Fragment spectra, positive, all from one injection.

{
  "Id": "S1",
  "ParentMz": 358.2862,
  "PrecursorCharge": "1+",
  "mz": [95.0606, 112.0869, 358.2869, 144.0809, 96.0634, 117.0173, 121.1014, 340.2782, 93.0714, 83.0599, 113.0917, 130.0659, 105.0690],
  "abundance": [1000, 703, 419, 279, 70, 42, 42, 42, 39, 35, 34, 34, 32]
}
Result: Best formula C22H35N3O as [M+H]+; not identified further. Retention time: 376 s.
Peaks:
358.2869: precursor
121.1014: C9H13+
112.0869: C5H10N3+
95.0606: C5H7N2+

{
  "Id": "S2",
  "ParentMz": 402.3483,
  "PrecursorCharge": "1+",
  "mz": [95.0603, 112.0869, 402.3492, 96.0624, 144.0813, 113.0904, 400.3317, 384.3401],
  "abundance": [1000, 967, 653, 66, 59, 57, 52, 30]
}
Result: C25H44N3O+; most likely C25H43N3O as [M+H]+. No structure assigned. Likely class: Fatty Acyls. Retention time: 416 s.
Candidates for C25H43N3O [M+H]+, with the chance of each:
CCCCCC=CCC=CCCCCCCCCCC(=O)NCCc1ncc[nH]1 26%
something else 74%
Peaks:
402.3492: precursor
112.0869: C5H10N3+
95.0603: C5H7N2+

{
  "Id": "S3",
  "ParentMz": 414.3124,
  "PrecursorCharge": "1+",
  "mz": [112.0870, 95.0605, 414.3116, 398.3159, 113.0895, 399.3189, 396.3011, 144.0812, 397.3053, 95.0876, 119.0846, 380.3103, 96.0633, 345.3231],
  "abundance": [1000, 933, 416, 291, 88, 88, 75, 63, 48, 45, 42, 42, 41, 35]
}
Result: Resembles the [M+H]+ spectrum of *NCCc1ncc[nH]1 with * = one 20:4 acyl chain (m/z 398.3166); the precursor differs by +O. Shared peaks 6, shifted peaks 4. Formula C25H39N3O2, [M+H]+. Reads as an extra oxygen (hydroxylated or oxidized form). The link is tentative. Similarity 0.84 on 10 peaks. Retention time: 345 s.
Peaks:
414.3116: precursor
396.3011: C25H38N3O+ (loss of H2O)
112.0870: C5H10N3+
95.0605: C5H7N2+

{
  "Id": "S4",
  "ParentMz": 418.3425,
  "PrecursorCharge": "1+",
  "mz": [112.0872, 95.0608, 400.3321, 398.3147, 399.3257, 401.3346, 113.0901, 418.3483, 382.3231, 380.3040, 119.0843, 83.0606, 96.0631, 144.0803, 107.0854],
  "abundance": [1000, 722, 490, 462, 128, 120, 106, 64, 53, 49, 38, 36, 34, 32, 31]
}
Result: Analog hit: *NCCc1ncc[nH]1 with * = one 20:3 acyl chain | [M+H]+ | delta +18.0106 | +H2O. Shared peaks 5, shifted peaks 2. Ion formula C25H44N3O2+. Suggests water added: a hydrated form, or a less dehydrated ion of the same compound. The scaffold is a hypothesis. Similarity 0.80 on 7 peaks. Retention time: 357 s.
Peaks:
400.3321: C25H42N3O+ (loss of H2O)
382.3231: C25H40N3+ (loss of 2 H2O)
112.0872: C5H10N3+
95.0608: C5H7N2+
83.0606: C4H7N2+

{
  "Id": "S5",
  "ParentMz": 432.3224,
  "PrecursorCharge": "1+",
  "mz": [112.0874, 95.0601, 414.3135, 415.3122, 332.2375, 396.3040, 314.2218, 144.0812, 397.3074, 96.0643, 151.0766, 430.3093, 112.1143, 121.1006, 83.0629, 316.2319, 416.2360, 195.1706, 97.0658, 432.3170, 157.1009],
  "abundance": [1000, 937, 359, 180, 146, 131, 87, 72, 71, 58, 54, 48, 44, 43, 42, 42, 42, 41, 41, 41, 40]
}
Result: The ion is C25H42N3O3+. Retention time: 324 s.
Peaks:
414.3135: C25H40N3O2+ (loss of H2O)
332.2375: C24H30N+ (loss of CH12N2O3)
314.2218: C19H28N3O+ (loss of C6H14O2)
157.1009: C12H13+
121.1006: C9H13+
112.0874: C5H10N3+
95.0601: C5H7N2+

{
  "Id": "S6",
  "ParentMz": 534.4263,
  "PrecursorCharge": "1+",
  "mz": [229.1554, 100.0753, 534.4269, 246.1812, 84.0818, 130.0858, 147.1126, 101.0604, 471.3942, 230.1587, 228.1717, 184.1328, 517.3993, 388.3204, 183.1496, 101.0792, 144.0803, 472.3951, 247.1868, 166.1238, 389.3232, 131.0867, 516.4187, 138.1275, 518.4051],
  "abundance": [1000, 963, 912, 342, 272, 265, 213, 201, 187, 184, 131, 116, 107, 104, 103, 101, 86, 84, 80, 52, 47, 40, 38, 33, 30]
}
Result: Ion C31H56N3O4+; neutral C31H55N3O4, RDBE 6; structure open. Retention time: 405 s.
Peaks:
534.4269: precursor
517.3993: C31H53N2O4+ (loss of NH3)
471.3942: C30H51N2O2+ (loss of CH5NO2)
388.3204: C25H42NO2+ (loss of C6H14N2O2)
246.1812: C11H24N3O3+
229.1554: C11H21N2O3+
228.1717: C11H22N3O2+
184.1328: C10H18NO2+
183.1496: C10H19N2O+
147.1126: C6H15N2O2+
130.0858: C6H12NO2+
101.0604: C5H9O2+
100.0753: C5H10NO+
84.0818: C5H10N+

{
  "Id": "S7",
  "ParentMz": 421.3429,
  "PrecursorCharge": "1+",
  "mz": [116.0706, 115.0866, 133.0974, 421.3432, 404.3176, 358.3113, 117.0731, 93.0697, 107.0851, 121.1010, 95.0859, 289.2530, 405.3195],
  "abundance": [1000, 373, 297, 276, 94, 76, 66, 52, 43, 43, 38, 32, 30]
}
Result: C25H45N2O3+; most likely C25H44N2O3 as [M+H]+. No structure assigned. Likely class: Carboxylic acids and derivatives. Retention time: 401 s.
Peaks:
421.3432: precursor
404.3176: C25H42NO3+ (loss of NH3)
358.3113: C24H40NO+ (loss of CH5NO2)
133.0974: C5H13N2O2+
121.1010: C9H13+
116.0706: C5H10NO2+
115.0866: C5H11N2O+
107.0851: C8H11+
93.0697: C7H9+

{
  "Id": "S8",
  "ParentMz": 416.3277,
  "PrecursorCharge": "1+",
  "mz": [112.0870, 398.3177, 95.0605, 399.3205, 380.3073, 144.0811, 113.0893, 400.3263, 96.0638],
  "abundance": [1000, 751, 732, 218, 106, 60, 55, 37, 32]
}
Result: C25H42N3O2+; most likely C25H41N3O2 as [M+H]+. No structure assigned. Retention time: 350 s.
Peaks:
398.3177: C25H40N3O+ (loss of H2O)
380.3073: C25H38N3+ (loss of 2 H2O)
112.0870: C5H10N3+
95.0605: C5H7N2+

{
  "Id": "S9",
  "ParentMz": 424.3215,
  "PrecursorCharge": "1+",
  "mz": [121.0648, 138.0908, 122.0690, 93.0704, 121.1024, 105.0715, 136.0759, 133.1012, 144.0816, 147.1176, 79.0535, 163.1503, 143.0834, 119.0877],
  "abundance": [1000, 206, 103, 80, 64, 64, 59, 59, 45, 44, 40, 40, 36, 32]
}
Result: C28H42NO2+; most likely C28H41NO2 as [M+H]+. No structure assigned. Likely class: Phenols. Retention time: 445 s.
Peaks:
147.1176: C11H15+
138.0908: C8H12NO+
136.0759: C8H10NO+
133.1012: C10H13+
121.0648: C8H9O+
93.0704: C7H9+
79.0535: C6H7+

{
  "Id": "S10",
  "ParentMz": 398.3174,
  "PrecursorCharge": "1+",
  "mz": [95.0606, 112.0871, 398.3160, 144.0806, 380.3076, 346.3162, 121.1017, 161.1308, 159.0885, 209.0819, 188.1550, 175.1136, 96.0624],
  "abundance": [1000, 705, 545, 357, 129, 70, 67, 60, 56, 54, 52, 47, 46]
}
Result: The ion is C25H40N3O+. Likely class: Fatty Acyls. May be an in-source fragment of S8. Retention time: 348 s.
Peaks:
398.3160: precursor
380.3076: C25H38N3+ (loss of H2O)
121.1017: C9H13+
112.0871: C5H10N3+
95.0606: C5H7N2+

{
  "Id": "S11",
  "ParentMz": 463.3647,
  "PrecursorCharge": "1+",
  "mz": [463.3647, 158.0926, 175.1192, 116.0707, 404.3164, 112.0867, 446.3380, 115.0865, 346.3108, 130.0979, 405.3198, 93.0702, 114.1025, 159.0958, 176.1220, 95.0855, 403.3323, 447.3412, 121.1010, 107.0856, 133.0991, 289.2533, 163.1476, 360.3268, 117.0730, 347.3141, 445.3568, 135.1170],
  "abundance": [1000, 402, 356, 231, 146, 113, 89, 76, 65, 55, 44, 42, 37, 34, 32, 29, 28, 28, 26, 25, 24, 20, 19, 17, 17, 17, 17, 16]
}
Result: C26H47N4O3+; most likely C26H46N4O3 as [M+H]+. No structure assigned. Likely class: Carboxylic acids and derivatives. Retention time: 395 s.
Peaks:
463.3647: precursor
446.3380: C26H44N3O3+ (loss of NH3)
404.3164: C25H42NO3+ (loss of CH5N3)
403.3323: C25H43N2O2+ (loss of CH4N2O)
360.3268: C24H42NO+ (loss of C2H5N3O2)
346.3108: C23H40NO+ (loss of C3H7N3O2)
289.2533: C20H33O+ (loss of C6H14N4O2)
175.1192: C6H15N4O2+
163.1476: C12H19+
158.0926: C6H12N3O2+
130.0979: C5H12N3O+
121.1010: C9H13+
116.0707: C5H10NO2+
115.0865: C5H11N2O+
114.1025: C5H12N3+
112.0867: C5H10N3+
107.0856: C8H11+
95.0855: C7H11+
93.0702: C7H9+

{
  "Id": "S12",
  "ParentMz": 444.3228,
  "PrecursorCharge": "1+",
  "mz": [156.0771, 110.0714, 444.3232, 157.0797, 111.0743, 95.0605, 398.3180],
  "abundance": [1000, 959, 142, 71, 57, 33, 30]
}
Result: C26H42N3O3+; most likely C26H41N3O3 as [M+H]+. No structure assigned. Likely class: Carboxylic acids and derivatives. Retention time: 392 s.
Candidates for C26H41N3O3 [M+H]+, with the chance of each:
His-C20:3, CCCCCC=CCC=CCC=CCCCCCCC(=O)NC(Cc1ncc[nH]1)C(=O)O 30%
something else 70%
Peaks:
444.3232: precursor
156.0771: C6H10N3O2+
110.0714: C5H8N3+

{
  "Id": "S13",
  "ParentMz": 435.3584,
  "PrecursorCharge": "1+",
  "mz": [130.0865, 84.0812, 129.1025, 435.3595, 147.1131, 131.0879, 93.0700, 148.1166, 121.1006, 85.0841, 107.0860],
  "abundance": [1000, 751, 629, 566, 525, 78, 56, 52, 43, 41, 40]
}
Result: C26H47N2O3+; most likely C26H46N2O3 as [M+H]+. No structure assigned. Likely class: Carboxylic acids and derivatives. Retention time: 390 s.
Peaks:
435.3595: precursor
147.1131: C6H15N2O2+
130.0865: C6H12NO2+
129.1025: C6H13N2O+
121.1006: C9H13+
93.0700: C7H9+
84.0812: C5H10N+

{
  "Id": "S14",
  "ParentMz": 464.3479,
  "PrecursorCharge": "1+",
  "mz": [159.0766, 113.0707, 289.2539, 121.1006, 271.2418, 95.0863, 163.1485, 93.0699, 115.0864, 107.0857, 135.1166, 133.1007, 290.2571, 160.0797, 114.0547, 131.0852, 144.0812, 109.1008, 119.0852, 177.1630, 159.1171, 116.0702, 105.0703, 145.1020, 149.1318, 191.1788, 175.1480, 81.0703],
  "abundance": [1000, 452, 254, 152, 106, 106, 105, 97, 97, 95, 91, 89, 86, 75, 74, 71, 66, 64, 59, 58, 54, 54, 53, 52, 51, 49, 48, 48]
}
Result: C26H46N3O4+; most likely C26H45N3O4 as [M+H]+. No structure assigned. Likely class: Carboxylic acids and derivatives. Retention time: 443 s.
Peaks:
289.2539: C20H33O+ (loss of C6H13N3O3)
271.2418: C20H31+ (loss of C6H15N3O4)
191.1788: C14H23+
177.1630: C13H21+
175.1480: C13H19+
163.1485: C12H19+
159.1171: C12H15+
159.0766: C6H11N2O3+
149.1318: C11H17+
145.1020: C11H13+
135.1166: C10H15+
133.1007: C10H13+
131.0852: C10H11+
121.1006: C9H13+
119.0852: C9H11+
116.0702: C5H10NO2+
115.0864: C5H11N2O+
114.0547: C5H8NO2+
113.0707: C5H9N2O+
109.1008: C8H13+
107.0857: C8H11+
105.0703: C8H9+
95.0863: C7H11+
93.0699: C7H9+
81.0703: C6H9+

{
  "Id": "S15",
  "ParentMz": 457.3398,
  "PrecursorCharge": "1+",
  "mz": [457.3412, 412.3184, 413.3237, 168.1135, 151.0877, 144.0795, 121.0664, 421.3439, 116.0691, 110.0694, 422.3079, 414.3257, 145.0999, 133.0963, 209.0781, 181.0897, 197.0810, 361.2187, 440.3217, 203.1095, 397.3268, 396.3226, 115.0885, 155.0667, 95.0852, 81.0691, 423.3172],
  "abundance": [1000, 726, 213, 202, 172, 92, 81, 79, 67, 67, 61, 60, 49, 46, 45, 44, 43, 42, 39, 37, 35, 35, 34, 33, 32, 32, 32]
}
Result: C26H46N2NaO3+; most likely C26H46N2O3 as [M+Na]+. No structure assigned. Likely class: Carboxylic acids and derivatives. This ion alone may not settle the call. Retention time: 407 s.
Peaks:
457.3412: precursor
421.3439: C25H45N2O3+ (loss of CHNa)
412.3184: C25H43NNaO2+ (loss of CH3NO)
396.3226: C25H43NNaO+ (loss of CH3NO2)
151.0877: C8H11N2O+
133.0963: C5H13N2O2+
95.0852: C7H11+
81.0691: C6H9+

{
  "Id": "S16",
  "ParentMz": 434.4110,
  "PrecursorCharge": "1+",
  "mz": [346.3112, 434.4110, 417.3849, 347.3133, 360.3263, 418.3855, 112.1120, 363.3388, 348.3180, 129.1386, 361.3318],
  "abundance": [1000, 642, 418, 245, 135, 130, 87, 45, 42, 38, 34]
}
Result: C27H52N3O+; most likely C27H51N3O as [M+H]+. No structure assigned. Retention time: 349 s.
Peaks:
434.4110: precursor
417.3849: C27H49N2O+ (loss of NH3)
360.3263: C24H42NO+ (loss of C3H10N2)
346.3112: C23H40NO+ (loss of C4H12N2)
112.1120: C7H14N+

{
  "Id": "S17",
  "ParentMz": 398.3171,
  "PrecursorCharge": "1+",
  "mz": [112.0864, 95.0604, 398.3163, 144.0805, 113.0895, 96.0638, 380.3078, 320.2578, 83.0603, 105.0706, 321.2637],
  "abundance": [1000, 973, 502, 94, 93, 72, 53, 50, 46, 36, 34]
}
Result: C25H40N3O+; most likely C25H39N3O as [M+H]+. No structure assigned. Likely class: Fatty Acyls. Retention time: 386 s.
Peaks:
398.3163: precursor
380.3078: C25H38N3+ (loss of H2O)
112.0864: C5H10N3+
95.0604: C5H7N2+
83.0603: C4H7N2+

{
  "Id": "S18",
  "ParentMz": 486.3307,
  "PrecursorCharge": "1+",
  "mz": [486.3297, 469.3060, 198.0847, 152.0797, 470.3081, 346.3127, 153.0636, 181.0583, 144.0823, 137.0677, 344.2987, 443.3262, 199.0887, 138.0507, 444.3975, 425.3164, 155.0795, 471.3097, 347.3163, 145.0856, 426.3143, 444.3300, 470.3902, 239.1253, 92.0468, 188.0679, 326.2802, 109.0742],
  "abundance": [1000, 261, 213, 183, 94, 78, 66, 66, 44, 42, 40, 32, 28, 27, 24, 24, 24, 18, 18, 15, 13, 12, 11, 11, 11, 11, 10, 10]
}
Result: C26H45N3NaO4+; most likely C26H45N3O4 as [M+Na]+. No structure assigned. Likely class: Carboxylic acids and derivatives. Retention time: 444 s.
Peaks:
486.3297: precursor
469.3060: C26H42N2NaO4+ (loss of NH3)
443.3262: C25H44N2NaO3+ (loss of HNCO)
239.1253: C11H20NaO4+
198.0847: C6H13N3NaO3+
188.0679: C9H11NNaO2+
181.0583: C6H10N2NaO3+
155.0795: C5H12N2NaO2+
153.0636: C5H10N2NaO2+
152.0797: C5H11N3NaO+
137.0677: C5H10N2NaO+
92.0468: C4H7NNa+

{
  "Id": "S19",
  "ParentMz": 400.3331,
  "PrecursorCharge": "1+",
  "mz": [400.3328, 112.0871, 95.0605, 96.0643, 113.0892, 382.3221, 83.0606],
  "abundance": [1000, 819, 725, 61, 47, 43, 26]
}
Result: The ion is C25H42N3O+. Likely class: Fatty Acyls. Retention time: 397 s.
Peaks:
400.3328: precursor
382.3221: C25H40N3+ (loss of H2O)
112.0871: C5H10N3+
95.0605: C5H7N2+

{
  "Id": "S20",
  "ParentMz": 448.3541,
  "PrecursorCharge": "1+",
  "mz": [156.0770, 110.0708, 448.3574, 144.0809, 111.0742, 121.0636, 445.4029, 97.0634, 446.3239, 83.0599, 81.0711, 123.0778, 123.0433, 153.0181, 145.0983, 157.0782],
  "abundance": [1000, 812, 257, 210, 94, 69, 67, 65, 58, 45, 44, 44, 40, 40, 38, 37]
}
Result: Level 3: C26H45N3O3 | [M+H]+ | *NC(Cc1ncc[nH]1)C(=O)O with * = one 20:1 acyl chain or isomer. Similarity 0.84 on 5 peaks. Retention time: 426 s.
Peaks:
448.3574: precursor
156.0770: C6H10N3O2+
110.0708: C5H8N3+
83.0599: C4H7N2+

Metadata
Mass spectrometer: maXis
Preparation in this study: Fatty acids chemically coupled to amines; crude mixtures analysed by LC-MS/MS on a Bruker maXis Q-ToF in positive mode, Kinetex polar C18 column, water/acetonitrile with 0.1% formic acid gradient.
Material: synthetic N-acyl amide mixture from C20:3 fatty acid
Method: LC-MS/MS positive mode, maXis Q-ToF
Run type: standard
Data set: Synthetic mixtures of acyl amides
